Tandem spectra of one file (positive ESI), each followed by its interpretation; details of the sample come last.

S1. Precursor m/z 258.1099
124.9993:999[C2H6O4P+] 184.0728:592[C5H15NO4P+ (loss of C3H6O2)] 104.1055:504[C5H14NO+] 166.0632:353 98.9837:298[H4O4P+] 137.0445:218 124.0377:162[C6H6NO2+] 185.0759:103 132.0751:84 138.0453:78 175.0267:65 256.1259:62 119.0330:62 132.1002:62[C6H14NO2+] 163.9657:59 258.1104:56[C8H21NO6P+ precursor] 199.0371:53 131.0022:52
Identity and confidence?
The ion is C8H21NO6P+. Elutes at 0.3 min.

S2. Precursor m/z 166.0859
120.0804:999 103.0536:860[C8H7+ (loss of CH5NO2)] 121.0833:111 104.0567:99 93.0693:45[C7H9+ from *Cc1ccccc1] 91.0535:37[C7H7+ benzyl/tropylium] 119.0721:30 102.0457:28 107.0482:24[C7H7O+ (loss of C2H5NO)] 118.0646:23[C8H8N+ (loss of CH4O2)]
Best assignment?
Level 2: Phenylalanine | C9H11NO2 | [M+H]+ | NC(Cc1ccccc1)C(=O)O. Belongs to Organic acids and derivatives / Carboxylic acids and derivatives. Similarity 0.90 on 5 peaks. Elutes at 0.5 min.

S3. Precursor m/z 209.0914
146.0597:999[C9H8NO+ (loss of CH5NO2)] 118.0642:570[C8H8N+ (loss of C2H5NO3)] 136.0745:254[C8H10NO+ (loss of C2H3NO2)] 132.0444:245[C8H6NO+ (loss of C2H7NO2)] 174.0535:234[C10H8NO2+ (loss of H2O + NH3)] 120.0434:205[C7H6NO+ (loss of C3H7NO2)] 117.0557:201[C8H7N+•] 128.0494:165[C9H6N+ (loss of CH7NO3)] 94.0637:155[C6H8N+] 147.0623:150 192.0596:91 133.0489:85 91.0528:70[C7H7+] 104.0462:68 137.0816:54 162.0547:50 121.0495:48 150.0527:39
What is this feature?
Level 3: C10H12N2O3 | [M+H]+ | Kynurenine or isomer | c1ccc(N)c(C(=O)CC(N)C(=O)O)c1. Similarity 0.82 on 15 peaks. Elutes at 0.6 min.

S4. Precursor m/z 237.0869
146.0595:999[C9H8NO+ (loss of C2H5NO3)] 118.0640:786[C8H8N+] 136.0744:525[C8H10NO+] 174.0549:259[C10H8NO2+ (loss of CH5NO2)] 120.0437:199[C7H6NO+ from *c1ccccc1NC=O] 132.0444:172[C8H6NO+] 147.0619:135 128.0466:120 94.0626:118 104.0492:112[C7H6N+] 148.0418:110 154.9394:105 156.0432:79[C10H6NO+ (loss of CH7NO3)] 91.0540:77[C7H7+] 133.0479:76 150.0547:68[C8H8NO2+ from *C(=O)c1ccccc1NC=O] 122.0560:68 129.0548:66[C6H9O3+]
Best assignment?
Best structure, with high confidence: Formylkynurenine, NC(CC(=O)c1ccccc1NC=O)C(=O)O (C11H12N2O4, [M+H]+). Class: Organooxygen compounds. Elutes at 0.6 min.
Ranked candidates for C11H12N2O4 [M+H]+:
  Formylkynurenine, NC(CC(=O)c1ccccc1NC=O)C(=O)O 93%
  none of these 7%

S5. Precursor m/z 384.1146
252.0715:999[C9H10N5O4+] 162.0753:257 192.0500:168 188.0555:167 234.0600:167 253.0750:120 206.0631:112 189.0589:91 181.9784:86 129.0982:77 148.0607:73 332.2195:66 295.2004:64 182.9959:61 259.1540:61 137.0639:58 274.1015:56 185.9585:55
Identity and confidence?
Level 3: C14H17N5O8 | [M+H]+ | S-N6-succinyladenosine or isomer | O=C(O)CC(Nc1ncnc2c1ncn2C1OC(CO)C(O)C1O)C(=O)O. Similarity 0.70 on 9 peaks. Elutes at 0.6 min.

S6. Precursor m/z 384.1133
252.0714:999[C9H10N5O4+] 234.0602:260 162.0768:226[C7H8N5+] 192.0525:205[C9H8N2O3+•] 206.0647:194 188.0560:185[C8H6N5O+] 136.0606:125 253.0739:91 207.0698:86 189.0637:78 295.1928:73 214.9621:72 148.0597:70 154.9353:56 288.1591:56 384.1110:56[C14H18N5O8+ precursor] 231.1393:54 235.0701:52
Which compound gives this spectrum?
C14H17N5O8, [M+H]+: S-N6-succinyladenosine or an isomer (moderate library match). c12ncn(C3OC(CO)C(O)C3O)c1ncnc2NC(CC(=O)O)C(=O)O. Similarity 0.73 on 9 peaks. Elutes at 0.6 min.

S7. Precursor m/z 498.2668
187.1420:999[C9H19N2O2+] 129.1012:732 171.1121:230[C8H15N2O2+] 188.1468:217 101.0692:186 212.1385:183 240.1334:164 215.1423:143 195.0793:138 240.0971:127 143.1132:124 436.7163:115 286.1374:112 323.1602:107 341.1830:105 456.2379:103[C21H35FN5O3S+ (loss of CH2N2)] 231.0973:101 185.0901:98[C8H13N2O3+]
Which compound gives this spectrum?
The ion is best explained as C22H37FN7O3S+. Elutes at 3.1 min.

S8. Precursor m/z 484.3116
169.0965:999[C8H13N2O2+] 282.1797:968[C14H24N3O3+] 211.1440:701[C11H19N2O2+] 141.1011:506[C7H13N2O+] 183.1479:402[C10H19N2O+] 371.2286:318 203.1371:257[C9H19N2O3+] 484.3108:212[C23H42N5O6+ precursor] 185.1273:187[C9H17N2O2+] 157.1324:179[C8H17N2O+] 367.2688:170[C19H35N4O3+] 395.2590:143 283.1819:137 274.1744:103[C12H24N3O4+] 170.1000:95 254.1838:85[C13H24N3O2+] 212.1461:83 372.2313:80
Identity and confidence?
Likely formula C23H41N5O6 ([M+H]+, ion C23H42N5O6+). Class: Polypeptides. Elutes at 3.7 min.

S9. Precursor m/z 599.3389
169.0966:999[C8H13N2O2+] 371.2272:550 282.1804:375[C14H24N3O3+] 141.1015:371[C7H13N2O+] 397.2070:360[C18H29N4O6+] 326.1694:322[C15H24N3O5+] 201.1230:319[C9H17N2O3+] 203.1389:227[C9H19N2O3+] 372.2307:139 254.1865:138 229.1176:134 170.0991:99 510.2912:93[C24H40N5O7+ (loss of C3H7NO2)] 283.1848:88 185.1268:83[C9H17N2O2+] 398.2107:74 274.1739:64[C12H24N3O4+] 482.2955:54[C23H40N5O6+]
What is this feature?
Likely formula C27H46N6O9 ([M+H]+, ion C27H47N6O9+). Class: Polypeptides. Elutes at 3.9 min.

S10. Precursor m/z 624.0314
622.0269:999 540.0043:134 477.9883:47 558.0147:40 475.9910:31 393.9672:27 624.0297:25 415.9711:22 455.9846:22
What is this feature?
No confident match or formula. Elutes at 6.6 min.

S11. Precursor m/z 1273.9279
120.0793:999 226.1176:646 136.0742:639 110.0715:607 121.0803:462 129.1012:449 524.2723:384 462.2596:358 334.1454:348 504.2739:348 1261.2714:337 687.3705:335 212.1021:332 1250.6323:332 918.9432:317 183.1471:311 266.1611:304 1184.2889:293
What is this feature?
No confident match or formula. Elutes at 6.7 min.

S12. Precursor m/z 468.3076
184.0730:999 124.9996:142[C2H6O4P+] 104.1057:112[C5H14NO+] 468.3082:98[C22H47NO7P+ precursor] 450.2954:66[C22H45NO6P+ (loss of H2O)] 185.0740:62 285.2412:55[C17H33O3+] 105.1086:34 349.1642:30 141.9533:25 166.0666:25 451.2892:23 391.2255:20
Which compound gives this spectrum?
[M+H]+ of LPC 14:0, C22H46NO7P (rule-based lipid annotation). Branching and the place of the chain on the backbone are not determined. Elutes at 7.9 min.

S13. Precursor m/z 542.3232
184.0725:999[C5H15NO4P+] 542.3209:262[C28H49NO7P+ precursor] 481.2318:151 104.1068:107[C5H14NO+] 524.3049:77 525.3232:74 125.0010:72 115.9592:72 133.1040:62 258.1050:62 386.0402:60 482.2326:60 201.1322:56 181.0306:53 220.2154:53 387.7078:53 498.0071:53 395.3237:52
What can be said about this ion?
Level 3: LPC 20:5 | C28H48NO7P | [M+H]+. Elutes at 8.1 min.

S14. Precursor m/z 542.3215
184.0726:999[C5H15NO4P+] 104.1059:275[C5H14NO+] 542.3249:237[C28H49NO7P+ precursor] 125.0003:115[C2H6O4P+] 368.1130:98 258.1141:90 524.3167:85 144.0811:75[C10H10N+] 430.4499:74 141.0158:70 418.0296:70 461.2186:70 199.1830:68 297.1094:68 155.0047:67 488.5344:67 368.4491:65 466.2243:65
Best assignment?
lysophosphatidylcholine; LPC 20:5; C28H48NO7P; [M+H]+. Elutes at 8.2 min.

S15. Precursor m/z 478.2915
337.2726:999[C21H37O3+] 338.2713:404 184.0740:302[C12H10NO+] 104.1051:245[C5H14NO+] 306.2807:174 109.1052:116 121.1030:114 135.1150:111[C10H15+] 166.0632:104[C12H8N+] 299.2560:88[C18H35O3+] 339.2753:87 139.1067:84 399.1237:78 155.0132:76 123.1175:73 201.0836:73 375.9557:70 382.1048:70
What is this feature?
The ion is C23H45NO7P+. Class: Glycerophospholipids. Elutes at 8.4 min.

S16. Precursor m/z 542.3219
184.0733:999 483.2457:931[C23H41NaO7P+ (loss of C3H9N)] 484.2486:449 146.9803:422[C2H5NaO4P+] 104.1070:331[C5H14NO+] 337.2729:279[C21H37O3+] 542.3220:264[C26H50NNaO7P+ precursor] 338.2743:115 439.2229:108 485.2526:62 364.0502:53 483.3077:51 125.0016:49 359.2570:49[C23H35O3+] 258.1087:48 329.0677:44 301.2578:44 113.0712:41
Identity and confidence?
The ion is C26H50NNaO7P+. Class: Glycerophospholipids. Elutes at 8.4 min.

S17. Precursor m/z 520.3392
184.0732:999 104.1062:167[C5H14NO+] 520.3386:130[C26H51NO7P+ precursor] 124.9994:75[C2H6O4P+] 185.0761:61 502.3271:49[C26H49NO6P+ (loss of H2O)] 337.2732:25 258.1088:22
Identity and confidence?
Lipid: LPC 18:2 (C26H50NO7P, [M+H]+). Elutes at 8.5 min.

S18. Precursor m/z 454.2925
313.2735:999[C19H37O3+] 314.2760:232 282.2779:143[C18H36NO+] 155.0104:101[C3H8O5P+] 239.2350:70[C16H31O+] 257.2462:57[C16H33O2+] 173.0198:42[C3H10O6P+] 311.2531:42 184.0727:41 315.2753:37 393.2387:30 137.1324:29 240.2453:28 283.2800:26 216.0699:24 320.1256:24 229.2041:23 113.1291:22
Best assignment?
[M+H]+ of LPE 16:0, C21H44NO7P (rule-based lipid annotation). The spectrum gives chain length, not branching or attachment site. Elutes at 8.6 min.

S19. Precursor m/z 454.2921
313.2738:999[C19H37O3+] 314.2781:193 282.2788:148[C18H36NO+] 155.0092:63[C3H8O5P+] 257.2472:53[C16H33O2+] 97.0977:48 283.2820:46 216.0673:34 98.9825:30 181.0201:29 95.0861:28 198.0496:24 315.2803:24 275.2569:21 311.2430:21 393.2365:20
Which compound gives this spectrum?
[M+H]+ of LPE 16:0, C21H44NO7P (rule-based lipid annotation). Elutes at 8.6 min.

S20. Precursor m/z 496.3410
184.0739:999[C12H10NO+] 104.1065:146[C5H14NO+] 496.3390:130[C24H51NO7P+ precursor] 124.9995:69[C2H6O4P+] 185.0756:69 313.2721:42[C19H37O3+] 478.3284:34
Best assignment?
[M+H]+ of LPC 16:0, C24H50NO7P (rule-based lipid annotation). Elutes at 8.7 min.

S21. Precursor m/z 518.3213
459.2476:999[C21H41NaO7P+ (loss of C3H9N)] 184.0730:524 104.1064:472[C5H14NO+] 313.2725:313[C19H37O3+] 460.2507:280 146.9812:245[C2H5NaO4P+] 518.3191:141[C24H50NNaO7P+ precursor] 314.2765:53 125.0002:43 461.2504:42 415.2224:32 185.0751:30 478.3267:30 258.1125:25 502.3242:22 515.3161:22 105.1087:21 180.9566:21
Annotation?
Tentative: LPC 16:0 (C24H50NO7P, [M+Na]+). (lysophosphatidylcholine). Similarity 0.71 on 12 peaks. Elutes at 8.7 min.

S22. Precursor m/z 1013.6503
518.3199:999 104.1061:277[C5H14NO+] 459.2474:260 519.3239:252 1013.6502:160[C48H100N2NaO14P2+ precursor] 496.3342:100 460.2493:91 520.3281:81 184.0724:45 497.3361:39 159.0934:36 599.4157:31 461.2523:26 510.3553:26 129.1038:25 228.1319:24 105.1104:22 313.2701:22
Identity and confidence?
The ion is C48H100N2NaO14P2+. Class: Glycerophospholipids. Elutes at 8.7 min.

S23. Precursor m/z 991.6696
496.3379:999 497.3416:372 184.0725:278[C5H15NO4P+] 991.6680:170[C48H101N2O14P2+ precursor] 104.1061:150[C5H14NO+] 478.3305:113 498.3462:77 518.3238:54 479.3292:40 270.1751:39 159.0879:37 183.1470:33 136.0739:28 229.1105:28 385.1798:28 600.4530:26 173.1251:26 242.1554:26
What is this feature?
The ion is C48H101N2O14P2+. Class: Glycerophospholipids. Elutes at 8.7 min.

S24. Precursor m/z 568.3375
184.0723:999 104.1049:266 509.2617:128[C25H43NaO7P+ (loss of C3H9N)] 185.0743:120 507.2444:110 568.3301:98[C28H52NNaO7P+ precursor] 508.2422:87 363.2845:79 550.3291:78 124.9978:75 186.0780:61 467.2098:61 313.2646:61 361.2747:52 510.2576:51[C24H42NNaO7P+ (loss of C4H10)] 143.0820:50 483.2398:46 166.0660:45
Identity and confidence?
The ion is C28H52NNaO7P+. Class: Glycerophospholipids. Another ion of the same compound would help confirm this. Elutes at 8.7 min.

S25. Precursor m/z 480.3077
339.2887:999[C21H39O3+] 337.2716:235[C21H37O3+] 340.2877:201 184.0690:167 338.2713:165 163.1523:146 95.0861:138[C7H11+] 135.1178:136 155.0072:128 158.1326:101 104.1026:99 478.3430:90 312.0649:89 243.0781:85 306.1167:85 323.0733:85 370.4384:85 480.3069:85[C23H47NO7P+ precursor]
What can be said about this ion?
The ion is C23H47NO7P+. Elutes at 8.8 min.

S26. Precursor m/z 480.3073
339.2877:999[C21H39O3+] 340.2923:250 184.0717:221[C5H15NO4P+] 104.1074:176[C5H14NO+] 308.2907:104[C20H38NO+] 309.2971:70 135.1154:61[C10H15+] 265.2535:50 124.9990:49[C2H6O4P+] 137.1339:46 105.1107:44 104.0078:39 152.1536:36 342.3256:36 223.9434:35 253.0455:34 381.2531:34 306.2769:34
Identity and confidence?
The ion is C23H47NO7P+. Class: Glycerophospholipids. Elutes at 8.8 min.

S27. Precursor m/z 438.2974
266.2827:999[C18H36N+] 267.2854:246 284.2925:230[C18H38NO+] 438.2984:142[C21H45NO6P+ precursor] 285.2990:96 420.2820:86[C21H43NO5P+ (loss of H2O)] 317.1786:77 155.0124:72 184.0736:61 364.2581:50[C18H39NO4P+ (loss of C3H6O2)] 353.1972:48 142.0261:47[C2H9NO4P+] 268.2896:44 318.1856:44 335.1860:39 421.2853:39 284.3323:38 299.9396:33
What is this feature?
Likely formula C21H44NO6P ([M+H]+, ion C21H45NO6P+). Elutes at 8.8 min.

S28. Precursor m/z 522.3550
184.0734:999 104.1062:176[C5H14NO+] 522.3553:140[C26H53NO7P+ precursor] 124.9996:69[C2H6O4P+] 504.3410:60[C26H51NO6P+ (loss of H2O)] 185.0763:57 339.2879:47[C21H39O3+] 166.0612:23
Identity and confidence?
LPC 18:1, C26H52NO7P, [M+H]+; lysophosphatidylcholine by its class-specific fragments. Elutes at 8.9 min.

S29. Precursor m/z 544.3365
485.2628:999[C23H43NaO7P+ (loss of C3H9N)] 184.0726:510 104.1060:364[C5H14NO+] 486.2682:343 339.2890:247[C21H39O3+] 146.9817:218[C2H5NaO4P+] 544.3369:172[C26H52NNaO7P+ precursor] 487.2690:69 528.3477:59 185.0754:55 361.2722:49[C23H37O3+] 475.2132:46 483.2527:43 124.9983:39 340.2929:38 107.0836:34 105.1113:31 147.9808:28
Best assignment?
Likely formula C26H52NO7P ([M+Na]+, ion C26H52NNaO7P+). Class: Glycerophospholipids. Elutes at 8.9 min.

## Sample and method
Organism: Mus musculus
Acquired on: maXis
Preparation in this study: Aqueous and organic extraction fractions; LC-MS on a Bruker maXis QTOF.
Extract: aqueous
Dataset: Mouse dataset
Accession: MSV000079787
